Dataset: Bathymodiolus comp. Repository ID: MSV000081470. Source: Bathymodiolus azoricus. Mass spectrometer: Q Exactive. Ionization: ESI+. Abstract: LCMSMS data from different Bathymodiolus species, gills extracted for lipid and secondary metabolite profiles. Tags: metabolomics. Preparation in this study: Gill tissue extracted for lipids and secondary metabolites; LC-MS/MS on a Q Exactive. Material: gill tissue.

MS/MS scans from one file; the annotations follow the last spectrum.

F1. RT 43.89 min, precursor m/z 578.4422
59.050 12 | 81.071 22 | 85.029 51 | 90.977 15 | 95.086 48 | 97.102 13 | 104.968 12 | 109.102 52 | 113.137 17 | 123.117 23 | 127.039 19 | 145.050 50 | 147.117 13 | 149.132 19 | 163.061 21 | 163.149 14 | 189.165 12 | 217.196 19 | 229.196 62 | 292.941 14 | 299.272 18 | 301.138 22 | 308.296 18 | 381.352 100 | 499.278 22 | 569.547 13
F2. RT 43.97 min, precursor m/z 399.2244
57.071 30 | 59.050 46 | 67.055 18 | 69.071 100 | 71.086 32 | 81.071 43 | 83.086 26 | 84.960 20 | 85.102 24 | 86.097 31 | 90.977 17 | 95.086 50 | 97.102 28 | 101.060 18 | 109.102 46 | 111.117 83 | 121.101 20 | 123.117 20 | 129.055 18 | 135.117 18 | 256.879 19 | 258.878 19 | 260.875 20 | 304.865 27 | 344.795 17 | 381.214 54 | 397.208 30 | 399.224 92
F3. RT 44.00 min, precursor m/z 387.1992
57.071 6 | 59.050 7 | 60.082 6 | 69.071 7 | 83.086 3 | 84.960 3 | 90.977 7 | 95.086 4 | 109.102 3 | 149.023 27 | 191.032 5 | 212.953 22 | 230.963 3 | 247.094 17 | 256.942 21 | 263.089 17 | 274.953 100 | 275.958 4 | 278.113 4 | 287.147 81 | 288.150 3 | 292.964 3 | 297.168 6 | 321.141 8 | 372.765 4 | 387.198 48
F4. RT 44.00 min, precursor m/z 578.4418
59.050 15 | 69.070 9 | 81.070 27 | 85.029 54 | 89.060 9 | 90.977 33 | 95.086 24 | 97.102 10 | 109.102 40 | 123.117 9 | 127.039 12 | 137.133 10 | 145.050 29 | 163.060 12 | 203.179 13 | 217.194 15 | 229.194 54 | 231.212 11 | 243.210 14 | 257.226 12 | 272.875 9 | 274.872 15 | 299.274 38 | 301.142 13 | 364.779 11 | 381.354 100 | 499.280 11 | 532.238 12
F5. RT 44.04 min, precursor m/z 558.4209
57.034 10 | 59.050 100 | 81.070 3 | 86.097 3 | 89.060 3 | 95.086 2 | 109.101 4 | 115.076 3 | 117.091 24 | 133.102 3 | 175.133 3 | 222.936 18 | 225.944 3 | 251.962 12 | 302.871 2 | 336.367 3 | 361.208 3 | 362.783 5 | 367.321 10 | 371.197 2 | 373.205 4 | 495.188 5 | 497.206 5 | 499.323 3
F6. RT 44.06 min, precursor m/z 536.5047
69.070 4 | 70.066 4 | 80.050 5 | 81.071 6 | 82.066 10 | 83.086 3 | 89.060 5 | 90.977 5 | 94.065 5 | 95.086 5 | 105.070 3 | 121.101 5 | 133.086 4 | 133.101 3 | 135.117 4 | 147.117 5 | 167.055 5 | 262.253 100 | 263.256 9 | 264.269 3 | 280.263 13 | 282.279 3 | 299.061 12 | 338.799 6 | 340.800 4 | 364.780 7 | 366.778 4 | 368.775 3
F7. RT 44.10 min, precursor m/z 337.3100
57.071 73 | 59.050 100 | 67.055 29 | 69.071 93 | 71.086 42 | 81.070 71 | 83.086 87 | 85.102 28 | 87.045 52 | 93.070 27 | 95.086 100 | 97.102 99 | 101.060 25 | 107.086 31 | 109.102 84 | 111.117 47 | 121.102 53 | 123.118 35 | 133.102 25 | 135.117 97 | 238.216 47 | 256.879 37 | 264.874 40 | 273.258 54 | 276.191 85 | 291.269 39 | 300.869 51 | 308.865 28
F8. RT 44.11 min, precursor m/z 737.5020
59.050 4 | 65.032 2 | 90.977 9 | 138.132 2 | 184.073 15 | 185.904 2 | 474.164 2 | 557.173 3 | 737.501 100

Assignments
F1 (578.4422): C34H60NO6+; most likely C34H56O6 as [M+NH4]+. No structure assigned.
Peak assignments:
  59.050: C3H7O+
  81.071: C6H9+
  85.029: C4H5O2+
  95.086: C7H11+
  97.102: C7H13+
  109.102: C8H13+
  123.117: C9H15+
  127.039: C6H7O3+
  145.050: C6H9O4+
  147.117: C11H15+
  149.132: C11H17+
  163.061: C6H11O5+
  163.149: C12H19+
  189.165: C14H21+
  217.196: C16H25+
  229.196: C17H25+
  308.296: C20H38NO+
  381.352: C28H45+
F2 (399.2244): C24H29F2N2O+ fits the precursor and fragments; [M+H]+ of C24H28F2N2O. Structure not assigned.
Peak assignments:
  57.071: C4H9+
  59.050: C3H7O+
  67.055: C5H7+
  69.071: C5H9+
  71.086: C5H11+
  81.071: C6H9+
  83.086: C6H11+
  85.102: C6H13+
  86.097: C5H12N+
  95.086: C7H11+
  97.102: C7H13+
  109.102: C8H13+
  111.117: C8H15+
  121.101: C9H13+
  123.117: C9H15+
  135.117: C10H15+
  381.214: C24H27F2N2+ loss of H2O
  399.224: C24H29F2N2O+ (precursor)
F3 (387.1992): No annotation.
F4 (578.4418): C34H60NO6+; most likely C34H56O6 as [M+NH4]+. No structure assigned.
Peak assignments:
  59.050: C3H7O+
  69.070: C5H9+
  81.070: C6H9+
  85.029: C4H5O2+
  95.086: C7H11+
  97.102: C7H13+
  109.102: C8H13+
  123.117: C9H15+
  127.039: C6H7O3+
  137.133: C10H17+
  145.050: C6H9O4+
  163.060: C6H11O5+
  203.179: C15H23+
  231.212: C17H27+
  257.226: C19H29+
  299.274: C22H35+
  381.354: C28H45+
F5 (558.4209): PPG (9), CC(O)COC(C)COC(C)COC(C)COC(C)COC(C)COC(C)COC(C)COC(C)CO or a close isomer (C27H56O10, [M+NH4]+). Class: Organooxygen compounds.
Ranked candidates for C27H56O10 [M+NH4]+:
  PPG (9), CC(O)COC(C)COC(C)COC(C)COC(C)COC(C)COC(C)COC(C)COC(C)CO, p=44%
  other, p=56%
Peak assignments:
  57.034: C3H5O+
  59.050: C3H7O+
  117.091: C6H13O2+
F6 (536.5047): C34H66NO3+; most likely C34H65NO3 as [M+H]+. No structure assigned.
Peak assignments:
  70.066: C4H8N+
  80.050: C5H6N+
  81.071: C6H9+
  82.066: C5H8N+
  94.065: C6H8N+
  95.086: C7H11+
  121.101: C9H13+
  147.117: C11H15+
  262.253: C18H32N+
  280.263: C18H34NO+
F7 (337.3100): C22H41O2+; most likely C22H40O2 as [M+H]+. No structure assigned.
Peak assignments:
  57.071: C4H9+
  59.050: C3H7O+
  67.055: C5H7+
  69.071: C5H9+
  71.086: C5H11+
  81.070: C6H9+
  83.086: C6H11+
  85.102: C6H13+
  87.045: C4H7O2+
  93.070: C7H9+
  95.086: C7H11+
  97.102: C7H13+
  101.060: C5H9O2+
  107.086: C8H11+
  109.102: C8H13+
  111.117: C8H15+
  121.102: C9H13+
  123.118: C9H15+
  133.102: C10H13+
  135.117: C10H15+
  273.258: C20H33+ loss of C2H8O2
  291.269: C20H35O+ loss of C2H6O
F8 (737.5020): No confident match or formula.
